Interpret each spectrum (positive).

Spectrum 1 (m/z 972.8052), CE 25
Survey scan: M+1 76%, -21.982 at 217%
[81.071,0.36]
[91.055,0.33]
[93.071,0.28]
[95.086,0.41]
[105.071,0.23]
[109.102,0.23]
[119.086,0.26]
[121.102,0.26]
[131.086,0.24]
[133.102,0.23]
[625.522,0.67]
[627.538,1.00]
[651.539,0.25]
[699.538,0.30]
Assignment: Ion formula C63H106NO6+; adduct and structure open. Likely class: Glycerolipids. (p = 1.00). RT 16.4 min.
Peak assignments: 651.539 = C43H71O4+; 627.538 = C41H71O4+; 625.522 = C41H69O4+; 133.102 = C10H13+; 131.086 = C10H11+; 121.102 = C9H13+; 119.086 = C9H11+; 109.102 = C8H13+; 105.071 = C8H9+; 95.086 = C7H11+; 93.071 = C7H9+; 91.055 = C7H7+; 81.071 = C6H9+

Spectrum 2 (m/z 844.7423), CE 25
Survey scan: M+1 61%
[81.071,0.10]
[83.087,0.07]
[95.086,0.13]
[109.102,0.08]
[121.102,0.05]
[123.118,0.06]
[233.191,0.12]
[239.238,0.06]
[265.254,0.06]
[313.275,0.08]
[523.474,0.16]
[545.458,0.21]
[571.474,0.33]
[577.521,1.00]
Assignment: Level 3: TG 50:4 | C53H94O6 | [M+NH4]+. RT 16.4 min.
Peak assignments: 233.191 = C16H25O+; 123.118 = C9H15+; 121.102 = C9H13+; 109.102 = C8H13+; 95.086 = C7H11+; 83.087 = C6H11+; 81.071 = C6H9+

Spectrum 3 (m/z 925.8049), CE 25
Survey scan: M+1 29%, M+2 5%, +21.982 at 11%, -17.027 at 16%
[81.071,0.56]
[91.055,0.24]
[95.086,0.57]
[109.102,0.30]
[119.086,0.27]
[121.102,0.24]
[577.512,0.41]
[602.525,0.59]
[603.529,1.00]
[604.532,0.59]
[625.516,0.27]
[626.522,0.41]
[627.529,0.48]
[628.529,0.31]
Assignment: Ion formula C58H105N2O6+; adduct and structure open. Another ion of the same compound would help confirm this. (p = 0.96). RT 16.4 min.
Peak assignments: 627.529 = C40H69NO4+•; 626.522 = C40H68NO4+; 603.529 = C38H69NO4+•; 577.512 = C36H67NO4+•; 121.102 = C9H13+; 119.086 = C9H11+; 109.102 = C8H13+; 95.086 = C7H11+; 91.055 = C7H7+; 81.071 = C6H9+

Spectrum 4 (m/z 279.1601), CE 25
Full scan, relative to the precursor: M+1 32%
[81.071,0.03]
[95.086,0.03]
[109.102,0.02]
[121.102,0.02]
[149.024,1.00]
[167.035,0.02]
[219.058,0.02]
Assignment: Ion formula C16H23O4+; adduct and structure open. Likely class: Benzene and substituted derivatives. (p = 1.00). RT 16.4 min.
Peak assignments: 149.024 = C8H5O3+ loss of C8H18O

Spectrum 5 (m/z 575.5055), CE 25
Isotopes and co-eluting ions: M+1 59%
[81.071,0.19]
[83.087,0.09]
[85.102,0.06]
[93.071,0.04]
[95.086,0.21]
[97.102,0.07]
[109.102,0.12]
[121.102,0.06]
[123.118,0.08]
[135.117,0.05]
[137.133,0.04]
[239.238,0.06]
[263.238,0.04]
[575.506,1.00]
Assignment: Precursor ion composition C37H67O4+; no structure assigned. RT 16.4 min.
Peak assignments: 575.506 = C37H67O4+ precursor; 239.238 = C16H31O+; 137.133 = C10H17+; 135.117 = C10H15+; 123.118 = C9H15+; 121.102 = C9H13+; 109.102 = C8H13+; 97.102 = C7H13+; 95.086 = C7H11+; 93.071 = C7H9+; 85.102 = C6H13+; 83.087 = C6H11+; 81.071 = C6H9+

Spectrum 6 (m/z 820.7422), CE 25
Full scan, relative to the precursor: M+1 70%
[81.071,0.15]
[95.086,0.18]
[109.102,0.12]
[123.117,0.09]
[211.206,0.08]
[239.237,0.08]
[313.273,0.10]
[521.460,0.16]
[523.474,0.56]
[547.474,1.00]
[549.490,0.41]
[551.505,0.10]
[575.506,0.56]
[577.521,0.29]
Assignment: [M+NH4]+ of TG 48:2, C51H94O6 (rule-based lipid annotation). RT 16.5 min.
Peak assignments: 521.460 = C33H61O4+; 123.117 = C9H15+; 109.102 = C8H13+; 95.086 = C7H11+; 81.071 = C6H9+

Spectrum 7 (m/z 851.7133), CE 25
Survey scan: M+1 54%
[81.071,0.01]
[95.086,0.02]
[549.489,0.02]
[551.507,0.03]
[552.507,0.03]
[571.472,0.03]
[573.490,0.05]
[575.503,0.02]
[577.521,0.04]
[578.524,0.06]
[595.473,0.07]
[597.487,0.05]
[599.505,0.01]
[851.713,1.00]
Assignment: Ion C53H96NaO6+, likely [M+Na]+ of C53H96O6; structure open. (p = 0.94). RT 16.5 min.
Peak assignments: 851.713 = C53H96NaO6+ precursor; 599.505 = C37H68NaO4+; 595.473 = C37H64NaO4+; 577.521 = C35H70NaO4+; 573.490 = C35H66NaO4+; 549.489 = C33H66NaO4+; 95.086 = C7H11+; 81.071 = C6H9+

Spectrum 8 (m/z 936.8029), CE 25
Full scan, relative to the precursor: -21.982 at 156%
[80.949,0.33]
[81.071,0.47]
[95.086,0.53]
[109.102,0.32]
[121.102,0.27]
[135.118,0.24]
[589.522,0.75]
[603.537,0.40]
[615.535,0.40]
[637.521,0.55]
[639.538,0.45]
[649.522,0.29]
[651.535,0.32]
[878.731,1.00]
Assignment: Ion formula C60H106NO6+; adduct and structure open. Likely class: Glycerolipids. (p = 1.00). RT 16.6 min.
Peak assignments: 878.731 = C56H96NO6+ loss of C4H10; 649.522 = C43H69O4+; 639.538 = C42H71O4+; 589.522 = C38H69O4+; 135.118 = C10H15+; 121.102 = C9H13+; 109.102 = C8H13+; 95.086 = C7H11+; 81.071 = C6H9+

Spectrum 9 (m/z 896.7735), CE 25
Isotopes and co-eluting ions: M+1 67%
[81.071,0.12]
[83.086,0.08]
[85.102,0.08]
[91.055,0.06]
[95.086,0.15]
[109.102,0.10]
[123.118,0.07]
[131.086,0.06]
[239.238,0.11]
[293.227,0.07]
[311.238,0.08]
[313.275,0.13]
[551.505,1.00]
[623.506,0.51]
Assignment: Level 3: TG 54:6 | C57H98O6 | [M+NH4]+. RT 16.6 min.
Peak assignments: 623.506 = C41H67O4+; 131.086 = C10H11+; 123.118 = C9H15+; 109.102 = C8H13+; 95.086 = C7H11+; 91.055 = C7H7+; 85.102 = C6H13+; 83.086 = C6H11+; 81.071 = C6H9+

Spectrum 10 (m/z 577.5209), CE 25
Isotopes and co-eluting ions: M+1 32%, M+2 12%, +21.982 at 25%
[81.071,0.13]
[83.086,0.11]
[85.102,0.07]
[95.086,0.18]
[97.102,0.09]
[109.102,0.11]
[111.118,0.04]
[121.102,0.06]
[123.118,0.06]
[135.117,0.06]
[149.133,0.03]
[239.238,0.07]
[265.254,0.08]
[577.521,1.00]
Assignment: Ion formula C37H69O4+; adduct and structure open. Likely class: Glycerolipids. (p = 1.00). RT 16.6 min.
Peak assignments: 577.521 = C37H69O4+ precursor; 149.133 = C11H17+; 135.117 = C10H15+; 123.118 = C9H15+; 121.102 = C9H13+; 111.118 = C8H15+; 109.102 = C8H13+; 97.102 = C7H13+; 95.086 = C7H11+; 85.102 = C6H13+; 83.086 = C6H11+; 81.071 = C6H9+

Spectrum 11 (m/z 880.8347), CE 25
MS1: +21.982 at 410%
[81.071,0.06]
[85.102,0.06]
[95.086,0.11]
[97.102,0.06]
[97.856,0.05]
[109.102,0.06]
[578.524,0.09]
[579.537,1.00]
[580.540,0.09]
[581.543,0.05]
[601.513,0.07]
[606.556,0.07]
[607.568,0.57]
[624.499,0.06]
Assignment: triacylglycerol; TG 52:0; C55H106O6; [M+NH4]+. RT 16.6 min.
Peak assignments: 109.102 = C8H13+; 97.102 = C7H13+; 95.086 = C7H11+; 85.102 = C6H13+; 81.071 = C6H9+

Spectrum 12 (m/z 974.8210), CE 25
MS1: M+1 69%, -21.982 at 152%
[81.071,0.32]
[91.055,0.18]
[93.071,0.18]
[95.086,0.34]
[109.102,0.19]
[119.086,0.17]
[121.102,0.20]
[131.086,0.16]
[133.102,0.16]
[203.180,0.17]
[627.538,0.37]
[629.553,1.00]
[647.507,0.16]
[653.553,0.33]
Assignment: Tentative composition C63H108NO6+. RT 16.6 min.
Peak assignments: 647.507 = C43H67O4+; 629.553 = C41H73O4+; 627.538 = C41H71O4+; 133.102 = C10H13+; 131.086 = C10H11+; 121.102 = C9H13+; 119.086 = C9H11+; 109.102 = C8H13+; 95.086 = C7H11+; 93.071 = C7H9+; 91.055 = C7H7+; 81.071 = C6H9+

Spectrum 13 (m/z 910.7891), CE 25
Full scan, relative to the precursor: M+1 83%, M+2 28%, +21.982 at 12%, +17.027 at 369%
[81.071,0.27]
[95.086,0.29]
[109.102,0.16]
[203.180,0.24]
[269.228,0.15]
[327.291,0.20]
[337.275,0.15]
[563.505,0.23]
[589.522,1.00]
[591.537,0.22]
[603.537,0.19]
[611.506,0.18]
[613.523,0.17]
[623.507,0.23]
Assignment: Tentative composition C58H104NO6+. RT 16.6 min.
Peak assignments: 623.507 = C41H67O4+; 613.523 = C40H69O4+; 589.522 = C38H69O4+; 269.228 = C20H29+; 203.180 = C15H23+; 109.102 = C8H13+; 95.086 = C7H11+; 81.071 = C6H9+

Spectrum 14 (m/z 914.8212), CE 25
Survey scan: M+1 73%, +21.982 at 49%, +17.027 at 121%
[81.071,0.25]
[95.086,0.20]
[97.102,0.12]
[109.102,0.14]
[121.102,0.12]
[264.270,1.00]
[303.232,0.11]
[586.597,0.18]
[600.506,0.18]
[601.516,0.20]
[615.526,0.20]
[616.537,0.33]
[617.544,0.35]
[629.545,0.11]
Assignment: Ion formula C58H108NO6+; adduct and structure open. Likely class: Glycerolipids. (p = 1.00). RT 16.6 min.
Peak assignments: 629.545 = C40H71NO4+•; 617.544 = C39H71NO4+•; 616.537 = C39H70NO4+; 615.526 = C39H69NO4+•; 600.506 = C38H66NO4+; 586.597 = C40H76NO+; 264.270 = C18H34N+; 121.102 = C9H13+; 109.102 = C8H13+; 97.102 = C7H13+; 95.086 = C7H11+; 81.071 = C6H9+

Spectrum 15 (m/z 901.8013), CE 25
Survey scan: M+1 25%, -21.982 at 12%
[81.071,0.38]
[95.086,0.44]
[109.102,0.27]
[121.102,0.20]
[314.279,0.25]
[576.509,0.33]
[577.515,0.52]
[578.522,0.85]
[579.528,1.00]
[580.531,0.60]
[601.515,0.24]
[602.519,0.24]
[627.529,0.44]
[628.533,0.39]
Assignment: Ion formula C56H105N2O6+; adduct and structure open. Another ion of the same compound would help confirm this. (p = 0.97). RT 16.7 min.
Peak assignments: 628.533 = C40H70NO4+; 627.529 = C40H69NO4+•; 602.519 = C38H68NO4+; 121.102 = C9H13+; 109.102 = C8H13+; 95.086 = C7H11+; 81.071 = C6H9+

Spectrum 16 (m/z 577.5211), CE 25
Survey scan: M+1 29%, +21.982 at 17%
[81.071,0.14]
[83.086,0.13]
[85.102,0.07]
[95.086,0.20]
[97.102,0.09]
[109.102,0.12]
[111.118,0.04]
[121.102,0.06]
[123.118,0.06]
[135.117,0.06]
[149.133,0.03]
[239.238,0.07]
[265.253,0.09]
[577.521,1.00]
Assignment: Ion formula C37H69O4+; adduct and structure open. (p = 1.00). RT 16.7 min.
Peak assignments: 577.521 = C37H69O4+ precursor; 149.133 = C11H17+; 135.117 = C10H15+; 123.118 = C9H15+; 121.102 = C9H13+; 111.118 = C8H15+; 109.102 = C8H13+; 97.102 = C7H13+; 95.086 = C7H11+; 85.102 = C6H13+; 83.086 = C6H11+; 81.071 = C6H9+

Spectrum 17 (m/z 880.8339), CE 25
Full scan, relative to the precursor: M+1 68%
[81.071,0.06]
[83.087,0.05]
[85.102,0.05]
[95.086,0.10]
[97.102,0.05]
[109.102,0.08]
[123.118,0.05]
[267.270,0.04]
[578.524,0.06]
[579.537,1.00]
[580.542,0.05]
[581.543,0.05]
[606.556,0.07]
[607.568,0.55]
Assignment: Lipid: TG 52:0 (C55H106O6, [M+NH4]+). RT 16.7 min.
Peak assignments: 267.270 = C18H35O+; 123.118 = C9H15+; 109.102 = C8H13+; 97.102 = C7H13+; 95.086 = C7H11+; 85.102 = C6H13+; 83.087 = C6H11+; 81.071 = C6H9+

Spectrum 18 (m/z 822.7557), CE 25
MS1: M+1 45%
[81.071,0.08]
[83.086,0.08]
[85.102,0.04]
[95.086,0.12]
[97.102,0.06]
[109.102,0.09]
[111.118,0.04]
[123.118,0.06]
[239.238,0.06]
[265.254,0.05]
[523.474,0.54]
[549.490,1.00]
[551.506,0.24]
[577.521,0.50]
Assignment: Lipid: TG 48:1 (C51H96O6, [M+NH4]+). RT 16.7 min.
Peak assignments: 123.118 = C9H15+; 109.102 = C8H13+; 97.102 = C7H13+; 95.086 = C7H11+; 85.102 = C6H13+; 83.086 = C6H11+; 81.071 = C6H9+

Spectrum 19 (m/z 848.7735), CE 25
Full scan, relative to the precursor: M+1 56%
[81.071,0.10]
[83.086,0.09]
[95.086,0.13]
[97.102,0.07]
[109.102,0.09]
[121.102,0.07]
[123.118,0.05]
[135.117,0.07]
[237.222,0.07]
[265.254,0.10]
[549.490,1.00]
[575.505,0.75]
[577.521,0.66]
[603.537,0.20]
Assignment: triacylglycerol; TG 50:2; C53H98O6; [M+NH4]+. RT 16.7 min.
Peak assignments: 135.117 = C10H15+; 123.118 = C9H15+; 121.102 = C9H13+; 109.102 = C8H13+; 97.102 = C7H13+; 95.086 = C7H11+; 83.086 = C6H11+; 81.071 = C6H9+

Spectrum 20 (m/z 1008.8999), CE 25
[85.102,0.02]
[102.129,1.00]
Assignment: Ion formula C65H118NO6+; adduct and structure open. (p = 0.95). RT 16.8 min.

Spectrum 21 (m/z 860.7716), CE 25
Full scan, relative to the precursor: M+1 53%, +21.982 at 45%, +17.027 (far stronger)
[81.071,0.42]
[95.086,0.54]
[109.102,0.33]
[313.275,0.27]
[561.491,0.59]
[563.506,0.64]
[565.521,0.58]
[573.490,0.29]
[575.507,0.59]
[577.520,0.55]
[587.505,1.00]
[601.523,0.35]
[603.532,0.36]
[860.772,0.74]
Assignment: [M+NH4]+ of TG 51:3, C54H98O6 (rule-based lipid annotation). Sum composition; the individual chains are not resolved. RT 16.8 min.
Peak assignments: 860.772 = C54H102NO6+ precursor; 601.523 = C39H69O4+; 575.507 = C37H67O4+; 561.491 = C36H65O4+; 313.275 = C19H37O3+; 109.102 = C8H13+; 95.086 = C7H11+; 81.071 = C6H9+

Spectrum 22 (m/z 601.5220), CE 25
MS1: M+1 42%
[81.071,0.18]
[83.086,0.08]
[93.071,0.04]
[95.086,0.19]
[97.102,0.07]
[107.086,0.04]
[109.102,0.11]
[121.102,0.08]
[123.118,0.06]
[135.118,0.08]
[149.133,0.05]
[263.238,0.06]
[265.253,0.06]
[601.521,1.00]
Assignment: Ion C39H69O4+, likely [M+H-H2O]+ of C39H70O5; structure open. Likely class: Glycerolipids. (p = 0.95). RT 16.8 min.
Peak assignments: 601.521 = C39H69O4+ precursor; 149.133 = C11H17+; 135.118 = C10H15+; 123.118 = C9H15+; 121.102 = C9H13+; 109.102 = C8H13+; 107.086 = C8H11+; 97.102 = C7H13+; 95.086 = C7H11+; 93.071 = C7H9+; 83.086 = C6H11+; 81.071 = C6H9+

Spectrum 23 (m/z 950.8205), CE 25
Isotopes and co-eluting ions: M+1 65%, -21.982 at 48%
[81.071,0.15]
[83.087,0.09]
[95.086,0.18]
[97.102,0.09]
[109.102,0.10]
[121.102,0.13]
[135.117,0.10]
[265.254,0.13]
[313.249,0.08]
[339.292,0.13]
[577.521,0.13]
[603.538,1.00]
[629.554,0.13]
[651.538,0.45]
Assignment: [M+NH4]+ of TG 58:7, C61H104O6 (rule-based lipid annotation). RT 16.8 min.
Peak assignments: 651.538 = C43H71O4+; 629.554 = C41H73O4+; 603.538 = C39H71O4+; 339.292 = C21H39O3+; 265.254 = C18H33O+; 135.117 = C10H15+; 121.102 = C9H13+; 109.102 = C8H13+; 97.102 = C7H13+; 95.086 = C7H11+; 83.087 = C6H11+; 81.071 = C6H9+

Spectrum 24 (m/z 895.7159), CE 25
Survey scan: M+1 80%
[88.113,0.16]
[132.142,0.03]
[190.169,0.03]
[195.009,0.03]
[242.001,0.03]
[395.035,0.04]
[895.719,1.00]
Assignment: Unknown. RT 16.8 min.

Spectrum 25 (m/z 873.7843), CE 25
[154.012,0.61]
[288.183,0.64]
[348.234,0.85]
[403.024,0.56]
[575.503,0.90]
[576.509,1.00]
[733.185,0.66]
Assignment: Not annotated. RT 16.8 min.

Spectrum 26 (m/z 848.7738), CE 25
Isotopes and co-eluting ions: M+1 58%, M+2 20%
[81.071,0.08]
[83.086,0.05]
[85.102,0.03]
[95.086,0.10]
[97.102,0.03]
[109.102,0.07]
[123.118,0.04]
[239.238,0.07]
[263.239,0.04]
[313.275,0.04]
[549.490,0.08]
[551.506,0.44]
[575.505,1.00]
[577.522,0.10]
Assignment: triacylglycerol; TG 50:2; C53H98O6; [M+NH4]+. RT 16.8 min.
Peak assignments: 577.522 = C37H69O4+; 263.239 = C18H31O+; 123.118 = C9H15+; 109.102 = C8H13+; 95.086 = C7H11+; 83.086 = C6H11+; 81.071 = C6H9+

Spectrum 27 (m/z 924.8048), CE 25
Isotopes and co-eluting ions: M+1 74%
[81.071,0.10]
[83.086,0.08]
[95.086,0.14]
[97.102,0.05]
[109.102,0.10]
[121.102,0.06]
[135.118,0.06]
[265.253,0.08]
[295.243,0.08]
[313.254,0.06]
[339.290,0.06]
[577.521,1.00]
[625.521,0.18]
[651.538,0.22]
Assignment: Level 3: TG 56:6 | C59H102O6 | [M+NH4]+. RT 16.8 min.
Peak assignments: 651.538 = C43H71O4+; 313.254 = C22H33O+; 135.118 = C10H15+; 121.102 = C9H13+; 109.102 = C8H13+; 97.102 = C7H13+; 95.086 = C7H11+; 83.086 = C6H11+; 81.071 = C6H9+

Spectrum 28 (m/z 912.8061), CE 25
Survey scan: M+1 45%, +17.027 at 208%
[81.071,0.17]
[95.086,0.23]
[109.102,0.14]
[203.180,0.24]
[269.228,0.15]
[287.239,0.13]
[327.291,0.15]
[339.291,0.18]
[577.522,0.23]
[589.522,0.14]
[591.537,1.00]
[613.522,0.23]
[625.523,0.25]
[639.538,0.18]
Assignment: [M+NH4]+ of TG 55:5, C58H102O6 (rule-based lipid annotation). RT 16.8 min.
Peak assignments: 639.538 = C42H71O4+; 625.523 = C41H69O4+; 591.537 = C38H71O4+; 589.522 = C38H69O4+; 577.522 = C37H69O4+; 287.239 = C20H31O+; 269.228 = C20H29+; 203.180 = C15H23+; 109.102 = C8H13+; 95.086 = C7H11+; 81.071 = C6H9+

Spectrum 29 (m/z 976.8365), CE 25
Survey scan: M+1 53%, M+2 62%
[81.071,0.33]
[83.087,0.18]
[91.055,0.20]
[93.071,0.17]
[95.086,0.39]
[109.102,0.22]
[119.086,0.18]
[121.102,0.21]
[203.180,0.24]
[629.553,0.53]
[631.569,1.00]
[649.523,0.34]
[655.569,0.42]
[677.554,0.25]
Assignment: triacylglycerol; TG 60:8; C63H106O6; [M+NH4]+. RT 16.9 min.
Peak assignments: 677.554 = C45H73O4+; 649.523 = C43H69O4+; 631.569 = C41H75O4+; 629.553 = C41H73O4+; 203.180 = C15H23+; 121.102 = C9H13+; 119.086 = C9H11+; 109.102 = C8H13+; 95.086 = C7H11+; 93.071 = C7H9+; 91.055 = C7H7+; 83.087 = C6H11+; 81.071 = C6H9+

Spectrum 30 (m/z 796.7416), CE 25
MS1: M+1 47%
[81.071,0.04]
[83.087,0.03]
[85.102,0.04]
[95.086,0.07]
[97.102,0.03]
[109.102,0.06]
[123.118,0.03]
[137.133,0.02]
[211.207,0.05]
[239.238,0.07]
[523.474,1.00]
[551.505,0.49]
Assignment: [M+NH4]+ of TG 46:0, C49H94O6 (rule-based lipid annotation). Only the total of carbons and double bonds is known. RT 16.9 min.
Peak assignments: 211.207 = C14H27O+; 109.102 = C8H13+; 95.086 = C7H11+; 85.102 = C6H13+; 81.071 = C6H9+

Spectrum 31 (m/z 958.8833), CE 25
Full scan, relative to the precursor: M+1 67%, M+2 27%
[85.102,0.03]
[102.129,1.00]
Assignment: Ion formula C61H116NO6+; adduct and structure open. (p = 0.91). RT 16.9 min.

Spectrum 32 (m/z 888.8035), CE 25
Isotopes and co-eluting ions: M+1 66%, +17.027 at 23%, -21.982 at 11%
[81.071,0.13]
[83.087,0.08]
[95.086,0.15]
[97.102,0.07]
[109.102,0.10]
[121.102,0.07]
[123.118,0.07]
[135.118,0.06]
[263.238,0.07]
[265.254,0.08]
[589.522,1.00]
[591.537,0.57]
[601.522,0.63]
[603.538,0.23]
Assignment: triacylglycerol; TG 53:3; C56H102O6; [M+NH4]+. RT 16.9 min.
Peak assignments: 603.538 = C39H71O4+; 135.118 = C10H15+; 123.118 = C9H15+; 121.102 = C9H13+; 109.102 = C8H13+; 97.102 = C7H13+; 95.086 = C7H11+; 83.087 = C6H11+; 81.071 = C6H9+

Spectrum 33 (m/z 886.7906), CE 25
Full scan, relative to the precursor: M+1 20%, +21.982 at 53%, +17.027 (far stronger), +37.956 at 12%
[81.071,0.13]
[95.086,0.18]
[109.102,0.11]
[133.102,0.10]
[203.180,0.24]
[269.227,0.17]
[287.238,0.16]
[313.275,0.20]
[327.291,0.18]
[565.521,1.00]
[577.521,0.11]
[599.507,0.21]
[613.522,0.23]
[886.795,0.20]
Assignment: Lipid: TG 53:4 (C56H100O6, [M+NH4]+). RT 16.9 min.
Peak assignments: 886.795 = C56H104NO6+ precursor; 613.522 = C40H69O4+; 599.507 = C39H67O4+; 203.180 = C15H23+; 133.102 = C10H13+; 109.102 = C8H13+; 95.086 = C7H11+; 81.071 = C6H9+

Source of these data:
Organism: Mus musculus
Acquired on: Thermo Q Exactive Plus Orbitrap
Study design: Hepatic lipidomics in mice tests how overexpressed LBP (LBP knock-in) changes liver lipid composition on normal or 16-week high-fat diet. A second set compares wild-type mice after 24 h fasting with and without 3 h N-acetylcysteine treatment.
This injection: material: liver; time: 16 weeks; treatment: high-fat diet; genotype: wild type; method: positive mode, reversed phase C18
Title: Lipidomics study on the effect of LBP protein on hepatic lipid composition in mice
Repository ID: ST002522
